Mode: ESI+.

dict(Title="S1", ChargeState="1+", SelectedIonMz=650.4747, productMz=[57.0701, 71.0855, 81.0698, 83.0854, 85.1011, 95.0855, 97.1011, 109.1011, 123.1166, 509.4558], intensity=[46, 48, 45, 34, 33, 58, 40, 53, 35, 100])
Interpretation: PE 29:0, C34H68NO8P, [M+H]+; phosphatidylethanolamine by its class-specific fragments. Elutes at 8.0 min.
Peaks: 57.0701 C4H9+; 71.0855 C5H11+; 81.0698 C6H9+; 83.0854 C6H11+; 85.1011 C6H13+; 95.0855 C7H11+; 97.1011 C7H13+; 109.1011 C8H13+; 123.1166 C9H15+; 509.4558 C32H61O4+

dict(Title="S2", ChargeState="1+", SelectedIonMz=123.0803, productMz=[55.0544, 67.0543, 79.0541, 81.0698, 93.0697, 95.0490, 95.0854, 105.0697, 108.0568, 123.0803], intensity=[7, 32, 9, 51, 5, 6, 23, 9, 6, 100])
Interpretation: Composition C8H11O+; not identified further. Likely class: Phenols. Confidence 1.00. Elutes at 8.1 min.
Peaks: 55.0544 C4H7+ loss of C4H4O; 67.0543 C5H7+ loss of C3H4O; 79.0541 C6H7+ loss of C2H4O; 81.0698 C6H9+ loss of C2H2O; 93.0697 C7H9+ loss of CH2O; 95.0490 C6H7O+ loss of C2H4; 95.0854 C7H11+ loss of CO; 105.0697 C8H9+ loss of H2O; 108.0568 C7H8O+•; 123.0803 C8H11O+ (precursor)

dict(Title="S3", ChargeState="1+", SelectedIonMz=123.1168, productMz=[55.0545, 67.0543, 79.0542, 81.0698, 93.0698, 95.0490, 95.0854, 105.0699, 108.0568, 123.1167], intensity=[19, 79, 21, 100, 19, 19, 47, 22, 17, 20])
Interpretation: Composition C9H15+; not identified further. Confidence 1.00. Elutes at 8.0 min.
Peaks: 55.0545 C4H7+ loss of C5H8; 67.0543 C5H7+ loss of C4H8; 79.0542 C6H7+ loss of C3H8; 81.0698 C6H9+ loss of C3H6; 93.0698 C7H9+ loss of C2H6; 95.0854 C7H11+ loss of C2H4; 123.1167 C9H15+ (precursor)

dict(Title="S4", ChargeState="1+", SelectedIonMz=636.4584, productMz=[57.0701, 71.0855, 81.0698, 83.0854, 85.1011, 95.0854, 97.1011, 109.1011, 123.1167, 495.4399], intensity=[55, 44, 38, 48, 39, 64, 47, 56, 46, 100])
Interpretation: PE 28:0, C33H66NO8P, [M+H]+; phosphatidylethanolamine by its class-specific fragments. Elutes at 8.1 min.
Peaks: 57.0701 C4H9+; 71.0855 C5H11+; 81.0698 C6H9+; 83.0854 C6H11+; 85.1011 C6H13+; 95.0854 C7H11+; 97.1011 C7H13+; 109.1011 C8H13+; 123.1167 C9H15+; 495.4399 C31H59O4+

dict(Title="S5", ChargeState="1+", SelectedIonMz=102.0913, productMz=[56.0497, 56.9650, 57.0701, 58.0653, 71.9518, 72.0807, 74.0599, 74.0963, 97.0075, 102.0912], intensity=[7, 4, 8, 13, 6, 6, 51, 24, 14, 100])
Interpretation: Composition C5H12NO+; not identified further. Likely class: Carboxylic acids and derivatives. Confidence 1.00. Elutes at 8.1 min.
Peaks: 56.0497 C3H6N+ loss of C2H6O; 57.0701 C4H9+ loss of CH3NO; 58.0653 C3H8N+ loss of C2H4O; 72.0807 C4H10N+ loss of CH2O; 74.0599 C3H8NO+ loss of C2H4; 74.0963 C4H12N+ loss of CO; 102.0912 C5H12NO+ (precursor)

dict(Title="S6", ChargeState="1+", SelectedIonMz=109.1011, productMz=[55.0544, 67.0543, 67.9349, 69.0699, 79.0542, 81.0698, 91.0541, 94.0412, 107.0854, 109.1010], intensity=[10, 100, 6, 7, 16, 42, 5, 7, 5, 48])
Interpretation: Composition C8H13+; not identified further. Confidence 1.00. Elutes at 8.0 min.
Peaks: 55.0544 C4H7+ loss of C4H6; 67.0543 C5H7+ loss of C3H6; 69.0699 C5H9+ loss of C3H4; 79.0542 C6H7+ loss of C2H6; 81.0698 C6H9+ loss of C2H4; 109.1010 C8H13+ (precursor)

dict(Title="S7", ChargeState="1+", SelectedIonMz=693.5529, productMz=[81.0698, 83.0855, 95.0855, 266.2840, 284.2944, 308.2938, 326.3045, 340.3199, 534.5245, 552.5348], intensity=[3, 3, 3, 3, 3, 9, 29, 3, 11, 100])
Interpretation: Likely formula C37H77N2O7P ([M+H]+, ion C37H78N2O7P+). Confidence 0.97. Elutes at 8.1 min.
Peaks: 308.2938 C20H38NO+; 326.3045 C20H40NO2+; 534.5245 C35H68NO2+; 552.5348 C35H70NO3+

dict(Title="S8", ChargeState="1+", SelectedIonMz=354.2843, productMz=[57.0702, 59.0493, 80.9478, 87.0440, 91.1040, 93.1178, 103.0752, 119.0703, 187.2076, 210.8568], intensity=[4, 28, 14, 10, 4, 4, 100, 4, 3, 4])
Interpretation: Likely formula C17H36O6 ([M+NH4]+, ion C17H40NO6+). Likely class: Organooxygen compounds. Confidence 0.92. Elutes at 8.0 min.
Chance of each structure for C17H36O6 [M+NH4]+: CCCCOCCOCCOCOCCOCCOCCCC, p=38%; something else, p=62%
Peaks: 57.0702 C4H9+; 59.0493 C3H7O+; 87.0440 C4H7O2+; 103.0752 C5H11O2+

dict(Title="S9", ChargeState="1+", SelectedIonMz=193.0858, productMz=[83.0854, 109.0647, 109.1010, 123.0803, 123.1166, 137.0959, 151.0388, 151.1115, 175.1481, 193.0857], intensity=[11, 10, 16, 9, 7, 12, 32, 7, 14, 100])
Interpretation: Composition C11H13O3+; not identified further. Confidence 1.00. Elutes at 8.0 min.
Peaks: 109.0647 C7H9O+ loss of C4H4O2; 109.1010 C8H13+ loss of C3O3; 123.0803 C8H11O+ loss of C3H2O2; 137.0959 C9H13O+ loss of C2O2; 151.0388 C8H7O3+ loss of C3H6; 193.0857 C11H13O3+ (precursor)

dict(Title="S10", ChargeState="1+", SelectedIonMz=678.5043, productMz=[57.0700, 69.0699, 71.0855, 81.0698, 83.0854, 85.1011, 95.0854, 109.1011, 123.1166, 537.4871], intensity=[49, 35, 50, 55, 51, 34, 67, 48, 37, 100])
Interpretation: phosphatidylethanolamine; PE 31:0; C36H72NO8P; [M+H]+. Sum composition; the individual chains are not resolved. Elutes at 8.1 min.
Peaks: 57.0700 C4H9+; 69.0699 C5H9+; 71.0855 C5H11+; 81.0698 C6H9+; 83.0854 C6H11+; 85.1011 C6H13+; 95.0854 C7H11+; 109.1011 C8H13+; 123.1166 C9H15+; 537.4871 C34H65O4+

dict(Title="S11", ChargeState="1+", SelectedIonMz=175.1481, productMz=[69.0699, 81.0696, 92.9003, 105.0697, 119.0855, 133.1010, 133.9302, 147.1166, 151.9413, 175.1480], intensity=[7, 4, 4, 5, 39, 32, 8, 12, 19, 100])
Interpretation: Composition C13H19+; not identified further. Confidence 1.00. Elutes at 8.0 min.
Peaks: 69.0699 C5H9+; 81.0696 C6H9+ loss of C7H10; 105.0697 C8H9+ loss of C5H10; 119.0855 C9H11+ loss of C4H8; 133.1010 C10H13+ loss of C3H6; 147.1166 C11H15+ loss of C2H4; 175.1480 C13H19+ (precursor)

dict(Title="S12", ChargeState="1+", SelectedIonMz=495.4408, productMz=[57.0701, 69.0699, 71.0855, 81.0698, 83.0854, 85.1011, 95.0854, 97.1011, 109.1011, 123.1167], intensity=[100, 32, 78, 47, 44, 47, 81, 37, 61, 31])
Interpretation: Composition C31H59O4+; not identified further. Likely class: Glycerolipids. Confidence 1.00. Elutes at 8.1 min.
Peaks: 57.0701 C4H9+; 69.0699 C5H9+; 71.0855 C5H11+; 81.0698 C6H9+; 83.0854 C6H11+; 85.1011 C6H13+; 95.0854 C7H11+; 97.1011 C7H13+; 109.1011 C8H13+; 123.1167 C9H15+

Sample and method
Sample origin: Bacteroides thetaiotaomicron
Genotype: wild type
Strain: VPI-5482
Method: positive mode, data-dependent MS2
Treatment: alkyne palmitic acid
Dataset: Labeled B. thetaiotaomicron sphingolipids and host systems
Keywords: Metabolomics, Microbiome
